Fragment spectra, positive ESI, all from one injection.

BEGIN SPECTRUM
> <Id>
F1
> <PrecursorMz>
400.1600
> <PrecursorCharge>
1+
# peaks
103.0392 -> 201 [C4H7O3+], 187.1118 -> 174 [C13H15O+], 215.1071 -> 184 [C14H15O2+ (C4H11NO7 lost)], 227.1074 -> 202 [C15H15O2+ (C3H11NO7 lost)], 229.1223 -> 192 [C15H17O2+ (C3H9NO7 lost)], 231.1022 -> 204 [C14H15O3+ (C4H11NO6 lost)], 245.1174 -> 227 [C15H17O3+ (C3H9NO6 lost)], 255.1021 -> 199 [C16H15O3+ (C2H11NO6 lost)],
257.1176 -> 203 [C16H17O3+ (C2H9NO6 lost)], 259.0968 -> 188 [C15H15O4+ (C3H11NO5 lost)], 273.1126 -> 322 [C16H17O4+ (C2H9NO5 lost)], 275.1280 -> 184 [C16H19O4+ (C2H7NO5 lost)], 283.1329 -> 186, 291.1233 -> 245 [C16H19O5+ (C2H7NO4 lost)], 301.1075 -> 428 [C17H17O5+ (CH9NO4 lost)], 301.1439 -> 397,
305.1024 -> 177 [C16H17O6+ (C2H9NO3 lost)], 319.1179 -> 643 [C17H19O6+ (CH7NO3 lost)], 319.1544 -> 347, 329.1019 -> 202 [C18H17O6+ (H9NO3 lost)], 329.1389 -> 363, 337.1286 -> 523 [C17H21O7+ (CH5NO2 lost)], 347.1124 -> 582 [C18H19O7+ (2 H2O + NH3 lost)], 347.1497 -> 611,
365.1232 -> 999 [C18H21O8+ (H2O + NH3 lost)], 365.1611 -> 605, 383.1341 -> 517 [C18H23O9+ (NH3 lost)], 383.1721 -> 214
END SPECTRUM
C18H26NO9+; most likely C18H22O9 as [M+NH4]+. No structure assigned. Retention time: 256 s.

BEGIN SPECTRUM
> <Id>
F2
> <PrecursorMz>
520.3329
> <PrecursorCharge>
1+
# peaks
87.0442 -> 97 [C4H7O2+], 89.0598 -> 999 [C4H9O2+ (piece *CCOCCO)], 131.0704 -> 35 [C6H11O3+], 133.0860 -> 654 [C6H13O3+ (piece *CCOCCOCCO)], 177.1123 -> 160 [C8H17O4+ (piece *CCOCCOCCOCCO)], 503.3067 -> 87 [C22H47O12+ (NH3 lost)]
END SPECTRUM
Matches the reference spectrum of undecaethylene glycol. Formula C22H46O12, ion [M+NH4]+, structure C(COCCO)OCCOCCOCCOCCOCCOCCOCCOCCOCCO. Belongs to Organic oxygen compounds > Organooxygen compounds. Retention time: 261 s.

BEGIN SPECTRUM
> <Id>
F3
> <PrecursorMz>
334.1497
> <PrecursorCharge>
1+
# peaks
96.0445 -> 68 [C5H6NO+], 97.0285 -> 92 [C5H5O2+], 99.0440 -> 40 [C5H7O2+], 111.0442 -> 51 [C6H7O2+], 114.0550 -> 60 [C5H8NO2+], 128.0707 -> 85 [C6H10NO2+], 129.0548 -> 60 [C6H9O3+], 164.0707 -> 65 [C9H10NO2+ (C5H14O6 lost)],
174.0550 -> 40, 182.0812 -> 65 [C9H12NO3+ (C5H12O5 lost)], 190.0712 -> 65 [C7H12NO5+ (C7H12O3 lost)], 196.0970 -> 34, 214.1075 -> 999 [C10H16NO4+ (C4H8O4 lost)], 232.1179 -> 68 [C10H18NO5+ (C4H6O3 lost)], 239.0722 -> 31, 242.1024 -> 34,
253.1075 -> 41 [C13H17O5+ (CH7NO3 lost)], 256.1181 -> 183 [C12H18NO5+ (C2H6O3 lost)], 274.1288 -> 42 [C12H20NO6+ (C2H4O2 lost)], 281.1025 -> 37, 281.1384 -> 40, 299.1128 -> 51 [C14H19O7+ (H2O + NH3 lost)]
END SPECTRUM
The ion is C14H24NO8+. Retention time: 259 s.

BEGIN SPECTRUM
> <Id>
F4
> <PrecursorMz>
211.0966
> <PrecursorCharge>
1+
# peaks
91.0543 -> 47 [C7H7+ (C4H8O4 lost)], 109.1012 -> 53 [C8H13+ (C3H2O4 lost)], 119.0856 -> 173 [C9H11+ (C2H4O4 lost)], 137.0598 -> 80 [C8H9O2+ (C3H6O2 lost)], 137.0961 -> 43 [C9H13O+ (C2H2O3 lost)], 147.0805 -> 999 [C10H11O+ (CH2O2 + H2O lost)], 153.0911 -> 55 [C9H13O2+ (C2H2O2 lost)], 165.0911 -> 885 [C10H13O2+ (CH2O2 lost)],
193.0860 -> 39
END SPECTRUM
The ion is C11H15O4+. Retention time: 256 s.

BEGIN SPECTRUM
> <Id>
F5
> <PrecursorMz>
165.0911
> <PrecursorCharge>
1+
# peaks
91.0543 -> 125 [C7H7+ (C3H6O2 lost)], 117.0699 -> 35, 119.0856 -> 392 [C9H11+ (CH2O2 lost)], 123.0805 -> 31, 137.0598 -> 37, 137.0962 -> 36, 147.0806 -> 999 [C10H11O+ (H2O lost)], 165.0911 -> 298 [precursor]
END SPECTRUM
The ion is C10H13O2+. Retention time: 256 s.

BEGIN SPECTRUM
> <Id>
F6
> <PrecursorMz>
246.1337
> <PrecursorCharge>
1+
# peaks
119.0855 -> 37, 147.0804 -> 435 [C10H11O+ (CH9NO4 lost)], 165.0911 -> 999 [C10H13O2+ (CH7NO3 lost)], 169.0859 -> 50 [C9H13O3+ (C2H7NO2 lost)], 175.0753 -> 35, 193.0860 -> 324 [C11H13O3+ (2 H2O + NH3 lost)], 211.0966 -> 436 [C11H15O4+ (H2O + NH3 lost)]
END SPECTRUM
C11H20NO5+; most likely C11H16O5 as [M+NH4]+. No structure assigned. Retention time: 256 s.

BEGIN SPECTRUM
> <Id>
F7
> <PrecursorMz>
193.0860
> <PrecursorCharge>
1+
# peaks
91.0543 -> 113 [C7H7+ (C4H6O3 lost)], 93.0699 -> 30, 105.0700 -> 36, 109.1013 -> 67 [C8H13+ (C3O3 lost)], 117.0700 -> 31, 119.0856 -> 349 [C9H11+ (C2H2O3 lost)], 133.1013 -> 42, 137.0598 -> 132 [C8H9O2+ (C3H4O lost)],
137.0961 -> 43 [C9H13O+ (C2O2 lost)], 147.0805 -> 999 [C10H11O+ (CH2O2 lost)], 165.0911 -> 315 [C10H13O2+ (CO lost)], 193.0846 -> 36 [precursor]
END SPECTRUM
The ion is C11H13O3+. Possibly an in-source product of F6. Retention time: 257 s.

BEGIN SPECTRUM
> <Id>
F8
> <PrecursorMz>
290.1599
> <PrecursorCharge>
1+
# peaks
83.0493 -> 32, 97.0648 -> 51 [C6H9O+ (C7H15NO5 lost)], 99.0441 -> 30, 101.0597 -> 31, 111.0441 -> 168 [C6H7O2+ (C7H17NO4 lost)], 113.0597 -> 155 [C6H9O2+ (C7H15NO4 lost)], 121.0649 -> 32, 125.0598 -> 88 [C7H9O2+ (C6H15NO4 lost)],
135.0805 -> 73 [C9H11O+ (C4H13NO5 lost)], 149.0963 -> 55 [C10H13O+ (C3H11NO5 lost)], 153.0911 -> 44 [C9H13O2+ (C4H11NO4 lost)], 159.0805 -> 44 [C11H11O+ (C2H13NO5 lost)], 163.0754 -> 118 [C10H11O2+ (C3H13NO4 lost)], 167.1068 -> 55 [C10H15O2+ (C3H9NO4 lost)], 168.0227 -> 73, 177.0911 -> 203 [C11H13O2+ (C2H11NO4 lost)],
181.0860 -> 999 [C10H13O3+ (C3H11NO3 lost)], 187.0752 -> 43 [C12H11O2+ (CH13NO4 lost)], 191.1069 -> 65 [C12H15O2+ (CH9NO4 lost)], 195.1017 -> 313 [C11H15O3+ (C2H9NO3 lost)], 205.0860 -> 128 [C12H13O3+ (CH11NO3 lost)], 209.1174 -> 59 [C12H17O3+ (CH7NO3 lost)], 219.1018 -> 56 [C13H15O3+ (H9NO3 lost)], 223.0967 -> 545 [C12H15O4+ (CH9NO2 lost)],
237.1124 -> 295 [C13H17O4+ (2 H2O + NH3 lost)], 241.1072 -> 745 [C12H17O5+ (CH7NO lost)], 255.1230 -> 216 [C13H19O5+ (H2O + NH3 lost)], 273.1335 -> 203 [C13H21O6+ (NH3 lost)]
END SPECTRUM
The ion is C13H24NO6+. Retention time: 255 s.

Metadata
Source given for the study: environmental samples
Instrument: Q Exactive
Study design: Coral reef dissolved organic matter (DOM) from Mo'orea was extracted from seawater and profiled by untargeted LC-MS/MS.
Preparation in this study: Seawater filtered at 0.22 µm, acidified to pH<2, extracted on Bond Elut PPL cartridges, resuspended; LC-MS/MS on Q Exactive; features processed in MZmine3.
Setting: coral reef, Mo'orea
Method: Q Exactive LC-MS/MS, PPL extract
Material: seawater DOM (PPL extract)
Data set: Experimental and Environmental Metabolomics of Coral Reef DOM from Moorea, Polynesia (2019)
